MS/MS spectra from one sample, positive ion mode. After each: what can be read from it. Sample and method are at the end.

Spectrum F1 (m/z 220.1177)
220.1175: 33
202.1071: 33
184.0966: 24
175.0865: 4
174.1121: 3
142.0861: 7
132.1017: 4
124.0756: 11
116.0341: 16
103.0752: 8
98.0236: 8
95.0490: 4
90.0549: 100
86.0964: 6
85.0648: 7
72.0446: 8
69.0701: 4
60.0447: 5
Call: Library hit: pantothenic acid; C9H17NO5; [M+H]+; O=C(NCCC(=O)O)C(O)C(C)(C)CO. RT = 0.5 min.
Fragment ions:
  69.0701 C5H9+
  72.0446 C3H6NO+
  85.0648 C5H9O+
  86.0964 C5H12N+
  90.0549 C3H8NO2+
  95.0490 C6H7O+
  98.0236 C4H4NO2+
  103.0752 C5H11O2+ (piece *C(O)C(C)(C)CO)
  116.0341 C4H6NO3+ (piece *C(=O)NCCC(=O)O)
  124.0756 C7H10NO+ (C2H8O4 lost)
  142.0861 C7H12NO2+ (C2H6O3 lost)
  174.1121 C8H16NO3+ (CH2O2 lost)
  184.0966 C9H14NO3+ (2 H2O lost)
  202.1071 C9H16NO4+ (H2O lost)
  220.1175 C9H18NO5+ precursor

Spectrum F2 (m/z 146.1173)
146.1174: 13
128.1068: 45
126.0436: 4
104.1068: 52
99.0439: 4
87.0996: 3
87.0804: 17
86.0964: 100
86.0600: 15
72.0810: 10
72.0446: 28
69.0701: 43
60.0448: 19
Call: Composition C7H16NO2+; not identified further. RT = 0.5 min.
Fragment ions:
  60.0448 C2H6NO+ (C5H10O lost)
  69.0701 C5H9+ (C2H7NO2 lost)
  72.0446 C3H6NO+ (C4H10O lost)
  72.0810 C4H10N+ (C3H6O2 lost)
  86.0600 C4H8NO+ (C3H8O lost)
  86.0964 C5H12N+ (C2H4O2 lost)
  87.0804 C5H11O+ (C2H5NO lost)
  104.1068 C5H14NO+ (C2H2O lost)
  128.1068 C7H14NO+ (H2O lost)
  146.1174 C7H16NO2+ precursor

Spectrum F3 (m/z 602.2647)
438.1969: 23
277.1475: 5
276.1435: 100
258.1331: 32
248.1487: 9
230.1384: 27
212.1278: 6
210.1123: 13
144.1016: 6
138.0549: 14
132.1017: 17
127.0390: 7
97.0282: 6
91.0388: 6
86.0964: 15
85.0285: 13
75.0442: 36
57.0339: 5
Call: Composition C24H44NO16+; not identified further. RT = 0.5 min.
Fragment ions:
  57.0339 C3H5O+
  75.0442 C3H7O2+
  85.0285 C4H5O2+
  86.0964 C5H12N+
  91.0388 C3H7O3+
  97.0282 C5H5O2+
  127.0390 C6H7O3+
  132.1017 C6H14NO2+
  138.0549 C7H8NO2+
  144.1016 C7H14NO2+
  210.1123 C11H16NO3+
  212.1278 C11H18NO3+
  230.1384 C11H20NO4+
  248.1487 C11H22NO5+
  258.1331 C12H20NO5+
  276.1435 C12H22NO6+
  438.1969 C18H32NO11+

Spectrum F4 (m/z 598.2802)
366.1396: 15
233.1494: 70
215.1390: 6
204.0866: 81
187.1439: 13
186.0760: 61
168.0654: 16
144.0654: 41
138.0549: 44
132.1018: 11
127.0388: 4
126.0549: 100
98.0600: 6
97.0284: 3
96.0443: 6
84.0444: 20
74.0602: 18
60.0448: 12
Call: C24H44N3O14+; most likely C24H43N3O14 as [M+H]+. No structure assigned. RT = 0.5 min.
Possible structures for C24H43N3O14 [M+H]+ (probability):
  CCC(C)C(NC(=O)C(N)C(C)OC1OC(CO)C(O)C(OC2OC(CO)C(O)C(O)C2O)C1NC(C)=O)C(=O)O (in silico): 8%
  CC(=O)NC1C(OC(C)C(N)C(=O)NC(CC(C)C)C(=O)O)OC(CO)C(O)C1OC1OC(CO)C(O)C(O)C1O (in silico): 4%
  other: 88%
Fragment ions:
  60.0448 C2H6NO+
  74.0602 C3H8NO+
  84.0444 C4H6NO+
  96.0443 C5H6NO+
  98.0600 C5H8NO+
  126.0549 C6H8NO2+
  132.1018 C6H14NO2+
  138.0549 C7H8NO2+
  144.0654 C6H10NO3+
  168.0654 C8H10NO3+
  186.0760 C8H12NO4+
  187.1439 C9H19N2O2+
  204.0866 C8H14NO5+
  215.1390 C10H19N2O3+
  233.1494 C10H21N2O4+
  366.1396 C14H24NO10+

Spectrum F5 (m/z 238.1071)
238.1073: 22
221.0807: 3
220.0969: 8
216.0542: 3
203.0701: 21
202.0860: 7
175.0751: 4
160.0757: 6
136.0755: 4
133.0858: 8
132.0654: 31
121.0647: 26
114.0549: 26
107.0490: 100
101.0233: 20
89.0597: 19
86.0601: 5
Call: Composition C12H16NO4+; not identified further. RT = 0.6 min.
Fragment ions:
  86.0601 C4H8NO+
  89.0597 C4H9O2+
  101.0233 C4H5O3+
  107.0490 C7H7O+
  114.0549 C5H8NO2+
  121.0647 C8H9O+
  132.0654 C5H10NO3+
  160.0757 C10H10NO+ (C2H6O3 lost)
  202.0860 C12H12NO2+ (2 H2O lost)
  203.0701 C12H11O3+ (H2O + NH3 lost)
  220.0969 C12H14NO3+ (H2O lost)
  238.1073 C12H16NO4+ precursor

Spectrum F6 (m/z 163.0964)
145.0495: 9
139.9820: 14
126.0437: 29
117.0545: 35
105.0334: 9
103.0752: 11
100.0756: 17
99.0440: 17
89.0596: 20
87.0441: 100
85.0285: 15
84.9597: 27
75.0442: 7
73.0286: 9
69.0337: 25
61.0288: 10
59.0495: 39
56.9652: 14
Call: C7H15O4+; most likely C7H14O4 as [M+H]+. No structure assigned. RT = 0.6 min.
Possible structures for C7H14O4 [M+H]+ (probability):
  [(2S)-2-hydroxypropyl] (3R)-3-hydroxybutanoate, CC(O)COC(=O)CC(C)O: 10%
  CC(O)CC(=O)OCCCO (in silico): 7%
  other: 83%
Fragment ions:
  59.0495 C3H7O+
  61.0288 C2H5O2+
  69.0337 C4H5O+ (C3H10O3 lost)
  73.0286 C3H5O2+ (C4H10O2 lost)
  75.0442 C3H7O2+ (C4H8O2 lost)
  85.0285 C4H5O2+ (C3H10O2 lost)
  87.0441 C4H7O2+ (C3H8O2 lost)
  89.0596 C4H9O2+ (C3H6O2 lost)
  99.0440 C5H7O2+ (C2H8O2 lost)
  103.0752 C5H11O2+ (C2H4O2 lost)
  117.0545 C5H9O3+ (C2H6O lost)

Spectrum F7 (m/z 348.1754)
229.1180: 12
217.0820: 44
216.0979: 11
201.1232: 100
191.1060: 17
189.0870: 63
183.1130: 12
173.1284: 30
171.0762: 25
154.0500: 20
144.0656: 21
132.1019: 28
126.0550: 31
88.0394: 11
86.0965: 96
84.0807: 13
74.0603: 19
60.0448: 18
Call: C14H26N3O7+; most likely C14H25N3O7 as [M+H]+. No structure assigned. RT = 0.6 min.
Fragment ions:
  60.0448 C2H6NO+
  74.0603 C3H8NO+
  84.0807 C5H10N+
  86.0965 C5H12N+
  88.0394 C3H6NO2+
  126.0550 C6H8NO2+
  132.1019 C6H14NO2+
  144.0656 C6H10NO3+
  154.0500 C7H8NO3+
  171.0762 C7H11N2O3+
  173.1284 C8H17N2O2+
  183.1130 C9H15N2O2+
  189.0870 C7H13N2O4+
  191.1060 C12H15O2+
  201.1232 C9H17N2O3+
  216.0979 C8H14N3O4+
  217.0820 C8H13N2O5+
  229.1180 C10H17N2O4+

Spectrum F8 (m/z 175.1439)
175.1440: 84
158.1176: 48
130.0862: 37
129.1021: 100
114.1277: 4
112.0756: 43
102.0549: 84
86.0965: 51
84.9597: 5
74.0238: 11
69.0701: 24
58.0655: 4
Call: C8H19N2O2+; most likely C8H18N2O2 as [M+H]+. No structure assigned. RT = 0.6 min.
Possible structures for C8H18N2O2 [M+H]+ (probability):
  ethyl N-(5-aminopentyl)carbamate, CCOC(=O)NCCCCCN: 13%
  CC(O)C(=O)NCCCCCN (in silico): 7%
  other: 80%
Fragment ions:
  69.0701 C5H9+
  74.0238 C2H4NO2+
  86.0965 C5H12N+ (C3H7NO2 lost)
  102.0549 C4H8NO2+ (C4H11N lost)
  112.0756 C6H10NO+ (C2H9NO lost)
  114.1277 C7H16N+ (CH3NO2 lost)
  129.1021 C6H13N2O+ (C2H6O lost)
  130.0862 C6H12NO2+ (C2H7N lost)
  158.1176 C8H16NO2+ (NH3 lost)
  175.1440 C8H19N2O2+ precursor

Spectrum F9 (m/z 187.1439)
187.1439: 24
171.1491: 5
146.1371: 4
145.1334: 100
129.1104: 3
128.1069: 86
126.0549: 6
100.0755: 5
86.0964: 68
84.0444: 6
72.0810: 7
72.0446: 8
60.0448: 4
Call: Putatively N-(5-acetamidopentyl)acetamide (C9H18N2O2, [M+H]+): CC(=O)NCCCCCNC(C)=O. RT = 0.6 min.
Fragment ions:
  60.0448 C2H6NO+
  72.0446 C3H6NO+
  72.0810 C4H10N+
  84.0444 C4H6NO+
  86.0964 C5H12N+
  100.0755 C5H10NO+ (piece *CCCNC(C)=O)
  128.1069 C7H14NO+ (piece *CCCCCNC(C)=O)
  145.1334 C7H17N2O+ (C2H2O lost)
  187.1439 C9H19N2O2+ precursor

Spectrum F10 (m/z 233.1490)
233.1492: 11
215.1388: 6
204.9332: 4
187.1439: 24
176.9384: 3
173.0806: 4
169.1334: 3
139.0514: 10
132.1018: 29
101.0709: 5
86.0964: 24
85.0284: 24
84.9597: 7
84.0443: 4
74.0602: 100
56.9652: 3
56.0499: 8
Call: Composition C10H21N2O4+; not identified further. RT = 0.6 min.
Fragment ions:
  56.0499 C3H6N+
  74.0602 C3H8NO+
  85.0284 C4H5O2+
  86.0964 C5H12N+
  101.0709 C4H9N2O+
  132.1018 C6H14NO2+
  173.0806 C8H13O4+ (C2H8N2 lost)
  187.1439 C9H19N2O2+ (CH2O2 lost)
  215.1388 C10H19N2O3+ (H2O lost)
  233.1492 C10H21N2O4+ precursor

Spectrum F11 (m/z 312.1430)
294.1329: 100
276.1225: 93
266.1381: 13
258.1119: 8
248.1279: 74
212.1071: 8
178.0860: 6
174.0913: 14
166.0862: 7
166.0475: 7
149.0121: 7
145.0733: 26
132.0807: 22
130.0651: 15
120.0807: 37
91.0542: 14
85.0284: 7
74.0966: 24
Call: C15H22NO6+; most likely C15H21NO6 as [M+H]+. No structure assigned. RT = 0.7 min.
Possible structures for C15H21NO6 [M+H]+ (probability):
  CC1OC(O)(CNC(Cc2ccccc2)C(=O)O)C(O)C1O (in silico): 13%
  other: 87%
Fragment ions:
  74.0966 C4H12N+
  85.0284 C4H5O2+
  91.0542 C7H7+
  120.0807 C8H10N+
  130.0651 C9H8N+
  132.0807 C9H10N+
  166.0862 C9H12NO2+
  174.0913 C11H12NO+
  178.0860 C10H12NO2+
  212.1071 C14H14NO+
  248.1279 C14H18NO3+ (CH2O2 + H2O lost)
  258.1119 C15H16NO3+ (3 H2O lost)
  266.1381 C14H20NO4+ (CH2O2 lost)
  276.1225 C15H18NO4+ (2 H2O lost)
  294.1329 C15H20NO5+ (H2O lost)

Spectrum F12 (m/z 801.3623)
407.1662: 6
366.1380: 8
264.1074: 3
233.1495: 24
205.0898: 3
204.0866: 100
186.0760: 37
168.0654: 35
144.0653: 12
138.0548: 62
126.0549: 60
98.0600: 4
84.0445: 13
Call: Composition C32H57N4O19+; not identified further. RT = 0.7 min.
Fragment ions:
  84.0445 C4H6NO+
  98.0600 C5H8NO+
  126.0549 C6H8NO2+
  138.0548 C7H8NO2+
  144.0653 C6H10NO3+
  168.0654 C8H10NO3+
  186.0760 C8H12NO4+
  204.0866 C8H14NO5+
  233.1495 C10H21N2O4+
  407.1662 C16H27N2O10+

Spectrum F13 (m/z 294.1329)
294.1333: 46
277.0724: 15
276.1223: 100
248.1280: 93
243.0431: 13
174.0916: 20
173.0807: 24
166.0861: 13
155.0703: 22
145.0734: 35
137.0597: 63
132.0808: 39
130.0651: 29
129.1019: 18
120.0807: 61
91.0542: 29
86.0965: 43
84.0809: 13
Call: Composition C15H20NO5+; not identified further. RT = 0.7 min.
Fragment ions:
  84.0809 C5H10N+
  86.0965 C5H12N+
  91.0542 C7H7+
  120.0807 C8H10N+
  130.0651 C9H8N+
  132.0808 C9H10N+
  137.0597 C8H9O2+
  155.0703 C8H11O3+
  166.0861 C9H12NO2+
  173.0807 C8H13O4+
  174.0916 C11H12NO+
  248.1280 C14H18NO3+ (CH2O2 lost)
  276.1223 C15H18NO4+ (H2O lost)
  294.1333 C15H20NO5+ precursor

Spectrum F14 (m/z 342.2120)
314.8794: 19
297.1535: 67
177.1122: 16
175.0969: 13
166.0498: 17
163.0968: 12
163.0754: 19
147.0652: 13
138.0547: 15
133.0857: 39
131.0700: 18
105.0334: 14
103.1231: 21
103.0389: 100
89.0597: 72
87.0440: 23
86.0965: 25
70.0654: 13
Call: Composition C14H32NO8+; not identified further. RT = 0.7 min.
Fragment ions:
  87.0440 C4H7O2+
  89.0597 C4H9O2+
  103.0389 C4H7O3+
  105.0334 C7H5O+
  131.0700 C6H11O3+
  147.0652 C6H11O4+
  163.0754 C10H11O2+
  163.0968 C7H15O4+
  166.0498 C8H8NO3+
  175.0969 C8H15O4+
  177.1122 C8H17O4+
  297.1535 C12H25O8+ (C2H7N lost)

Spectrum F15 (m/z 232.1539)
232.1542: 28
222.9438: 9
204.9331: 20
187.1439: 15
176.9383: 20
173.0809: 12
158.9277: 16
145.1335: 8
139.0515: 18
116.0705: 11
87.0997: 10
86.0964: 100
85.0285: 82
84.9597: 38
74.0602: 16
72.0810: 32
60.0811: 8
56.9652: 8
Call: Fragments are those of a acylcarnitine. Mass fits CAR 4:0, C11H21NO4, as [M+H]+. RT = 0.8 min.
Fragment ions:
  60.0811 C3H10N+
  72.0810 C4H10N+
  74.0602 C3H8NO+
  85.0285 C4H5O2+
  86.0964 C5H12N+
  116.0705 C5H10NO2+
  173.0809 C8H13O4+ (C3H9N lost)
  232.1542 C11H22NO4+ precursor

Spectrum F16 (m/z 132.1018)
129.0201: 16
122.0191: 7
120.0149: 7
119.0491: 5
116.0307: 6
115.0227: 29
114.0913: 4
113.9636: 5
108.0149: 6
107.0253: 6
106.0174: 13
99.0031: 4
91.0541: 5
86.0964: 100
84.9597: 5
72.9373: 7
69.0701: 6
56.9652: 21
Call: C6H14NO2+; most likely C6H13NO2 as [M+H]+. No structure assigned. RT = 0.9 min.
Possible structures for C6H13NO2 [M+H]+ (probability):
  Leucine, CC(C)CC(N)C(=O)O: 8%
  Isoleucine, CCC(C)C(N)C(=O)O: 6%
  other: 86%
Fragment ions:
  69.0701 C5H9+ (CH5NO2 lost)
  86.0964 C5H12N+ (CH2O2 lost)
  114.0913 C6H12NO+ (H2O lost)

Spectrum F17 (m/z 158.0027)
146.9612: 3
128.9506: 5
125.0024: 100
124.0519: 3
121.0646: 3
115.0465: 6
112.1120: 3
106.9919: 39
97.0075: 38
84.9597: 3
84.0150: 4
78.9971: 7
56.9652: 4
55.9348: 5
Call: Unknown. RT = 1.0 min

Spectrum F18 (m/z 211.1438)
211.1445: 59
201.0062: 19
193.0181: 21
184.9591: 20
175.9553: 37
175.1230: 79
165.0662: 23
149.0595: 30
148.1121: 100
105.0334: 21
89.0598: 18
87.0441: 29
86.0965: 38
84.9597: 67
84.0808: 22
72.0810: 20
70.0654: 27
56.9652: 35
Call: Composition C11H19N2O2+; not identified further. RT = 1.0 min.
Fragment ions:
  70.0654 C4H8N+
  72.0810 C4H10N+
  84.0808 C5H10N+
  86.0965 C5H12N+
  87.0441 C4H7O2+
  105.0334 C7H5O+
  148.1121 C10H14N+ (CH5NO2 lost)
  175.1230 C11H15N2+ (2 H2O lost)
  211.1445 C11H19N2O2+ precursor

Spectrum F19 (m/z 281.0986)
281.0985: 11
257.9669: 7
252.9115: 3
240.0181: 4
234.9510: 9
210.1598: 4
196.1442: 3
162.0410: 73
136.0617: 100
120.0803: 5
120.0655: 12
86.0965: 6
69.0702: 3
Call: C10H13N6O4+; most likely C10H12N6O4 as [M+H]+. No structure assigned. RT = 1.0 min.
Possible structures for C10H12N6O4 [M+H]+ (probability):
  3-hydroxy-2-(7H-purin-6-ylcarbamoylamino)butanoic acid, CC(O)C(NC(=O)Nc1ncnc2nc[nH]c12)C(=O)O: 47%
  other: 53%
Fragment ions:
  120.0655 C4H10NO3+
  136.0617 C5H6N5+
  162.0410 C6H4N5O+
  281.0985 C10H13N6O4+ precursor

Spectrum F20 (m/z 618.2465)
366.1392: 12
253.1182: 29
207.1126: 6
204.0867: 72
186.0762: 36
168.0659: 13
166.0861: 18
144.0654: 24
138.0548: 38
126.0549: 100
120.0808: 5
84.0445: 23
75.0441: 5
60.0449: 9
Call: C26H40N3O14+; most likely C26H39N3O14 as [M+H]+. No structure assigned. RT = 1.1 min.
Fragment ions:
  60.0449 C2H6NO+
  75.0441 C3H7O2+
  84.0445 C4H6NO+
  120.0808 C8H10N+
  126.0549 C6H8NO2+
  138.0548 C7H8NO2+
  144.0654 C6H10NO3+
  166.0861 C9H12NO2+
  168.0659 C8H10NO3+
  186.0762 C8H12NO4+
  204.0867 C8H14NO5+
  207.1126 C11H15N2O2+
  253.1182 C12H17N2O4+
  366.1392 C14H24NO10+

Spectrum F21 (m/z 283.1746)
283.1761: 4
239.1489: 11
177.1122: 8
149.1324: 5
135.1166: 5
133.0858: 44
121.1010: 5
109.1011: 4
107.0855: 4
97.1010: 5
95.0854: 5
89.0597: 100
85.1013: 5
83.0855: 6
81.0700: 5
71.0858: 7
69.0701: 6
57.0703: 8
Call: Tentative: Hexaethylene glycol (C12H26O7, [M+H]+), OCCOCCOCCOCCOCCOCCO, or a close isomer. RT = 1.1 min.
Fragment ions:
  89.0597 C4H9O2+
  177.1122 C8H17O4+
  239.1489 C10H23O6+ (C2H4O lost)
  283.1761 C12H27O7+ precursor

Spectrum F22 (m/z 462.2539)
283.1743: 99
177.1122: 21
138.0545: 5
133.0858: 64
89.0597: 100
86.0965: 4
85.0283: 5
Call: C18H40NO12+; most likely C18H36O12 as [M+NH4]+. No structure assigned. RT = 1.1 min.
Possible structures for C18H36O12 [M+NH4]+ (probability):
  OCCOCCOCCOCCOCCOCCOC1OC(CO)C(O)C(O)C1O (in silico): 20%
  other: 80%
Fragment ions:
  85.0283 C4H5O2+
  89.0597 C4H9O2+
  177.1122 C8H17O4+
  283.1743 C12H27O7+

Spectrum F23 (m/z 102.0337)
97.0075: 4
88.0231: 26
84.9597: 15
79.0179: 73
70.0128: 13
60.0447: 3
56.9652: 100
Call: Not annotated. RT = 1.1 min

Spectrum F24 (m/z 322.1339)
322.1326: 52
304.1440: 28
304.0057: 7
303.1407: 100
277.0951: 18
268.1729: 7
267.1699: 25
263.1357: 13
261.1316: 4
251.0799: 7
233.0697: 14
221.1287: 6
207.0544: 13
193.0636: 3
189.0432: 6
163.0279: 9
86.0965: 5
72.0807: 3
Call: No annotation. RT = 1.2 min

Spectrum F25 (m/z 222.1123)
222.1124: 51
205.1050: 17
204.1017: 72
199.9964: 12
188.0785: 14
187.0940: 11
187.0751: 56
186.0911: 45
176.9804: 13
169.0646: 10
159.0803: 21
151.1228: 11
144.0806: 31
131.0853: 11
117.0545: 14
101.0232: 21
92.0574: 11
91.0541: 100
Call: C12H16NO3+; most likely C12H15NO3 as [M+H]+. No structure assigned. RT = 1.2 min.
Possible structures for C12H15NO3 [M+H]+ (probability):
  5-amino-4-oxo-6-phenylhexanoic acid, NC(Cc1ccccc1)C(=O)CCC(=O)O: 42%
  other: 58%
Fragment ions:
  91.0541 C7H7+
  101.0232 C4H5O3+
  117.0545 C5H9O3+
  131.0853 C10H11+ (C2H5NO3 lost)
  144.0806 C10H10N+ (C2H6O3 lost)
  159.0803 C11H11O+ (CH5NO2 lost)
  169.0646 C12H9O+ (2 H2O + NH3 lost)
  186.0911 C12H12NO+ (2 H2O lost)
  187.0751 C12H11O2+ (H2O + NH3 lost)
  204.1017 C12H14NO2+ (H2O lost)
  222.1124 C12H16NO3+ precursor

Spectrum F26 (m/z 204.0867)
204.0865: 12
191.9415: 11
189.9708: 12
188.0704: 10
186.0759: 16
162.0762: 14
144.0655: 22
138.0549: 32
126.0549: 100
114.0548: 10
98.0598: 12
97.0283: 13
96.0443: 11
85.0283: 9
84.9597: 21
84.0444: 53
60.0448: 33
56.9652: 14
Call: Composition C8H14NO5+; not identified further. RT = 1.3 min.
Fragment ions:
  60.0448 C2H6NO+
  84.0444 C4H6NO+
  85.0283 C4H5O2+
  96.0443 C5H6NO+
  97.0283 C5H5O2+
  98.0598 C5H8NO+
  114.0548 C5H8NO2+ (C3H6O3 lost)
  126.0549 C6H8NO2+ (C2H6O3 lost)
  138.0549 C7H8NO2+ (CH6O3 lost)
  144.0655 C6H10NO3+ (C2H4O2 lost)
  162.0762 C6H12NO4+ (C2H2O lost)
  186.0759 C8H12NO4+ (H2O lost)
  204.0865 C8H14NO5+ precursor

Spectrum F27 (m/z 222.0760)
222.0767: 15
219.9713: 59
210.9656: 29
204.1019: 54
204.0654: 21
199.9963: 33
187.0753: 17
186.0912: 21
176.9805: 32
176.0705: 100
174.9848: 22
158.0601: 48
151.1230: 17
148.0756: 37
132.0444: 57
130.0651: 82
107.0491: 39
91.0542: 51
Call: Composition C11H12NO4+; not identified further. RT = 1.4 min.
Fragment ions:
  91.0542 C7H7+
  107.0491 C7H7O+
  130.0651 C9H8N+ (C2H4O4 lost)
  132.0444 C8H6NO+ (C3H6O3 lost)
  148.0756 C9H10NO+ (C2H2O3 lost)
  158.0601 C10H8NO+ (CH2O2 + H2O lost)
  176.0705 C10H10NO2+ (CH2O2 lost)
  204.0654 C11H10NO3+ (H2O lost)
  222.0767 C11H12NO4+ precursor

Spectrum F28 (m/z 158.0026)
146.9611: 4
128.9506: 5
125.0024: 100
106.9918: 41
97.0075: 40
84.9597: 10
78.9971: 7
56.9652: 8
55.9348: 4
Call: No annotation. RT = 1.6 min

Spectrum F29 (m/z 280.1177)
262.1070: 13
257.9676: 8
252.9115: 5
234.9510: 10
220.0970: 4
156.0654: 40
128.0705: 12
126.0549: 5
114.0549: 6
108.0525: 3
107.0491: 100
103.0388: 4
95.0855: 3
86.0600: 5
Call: C14H18NO5+; most likely C14H17NO5 as [M+H]+. No structure assigned. RT = 1.7 min.
Fragment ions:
  86.0600 C4H8NO+
  103.0388 C4H7O3+
  107.0491 C7H7O+
  114.0549 C5H8NO2+
  126.0549 C6H8NO2+
  128.0705 C6H10NO2+
  156.0654 C7H10NO3+
  220.0970 C12H14NO3+ (C2H4O2 lost)
  262.1070 C14H16NO4+ (H2O lost)

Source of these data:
Sample origin: Homo sapiens
Instrument: Q Exactive
Study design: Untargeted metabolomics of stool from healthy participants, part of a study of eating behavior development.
Material: stool
Method: C18 RP-UHPLC, Q Exactive, positive mode
Extract: ethanol-water (9:1)
Clinical group: healthy
Data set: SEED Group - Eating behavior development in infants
Keywords: Metabolomics
Accession: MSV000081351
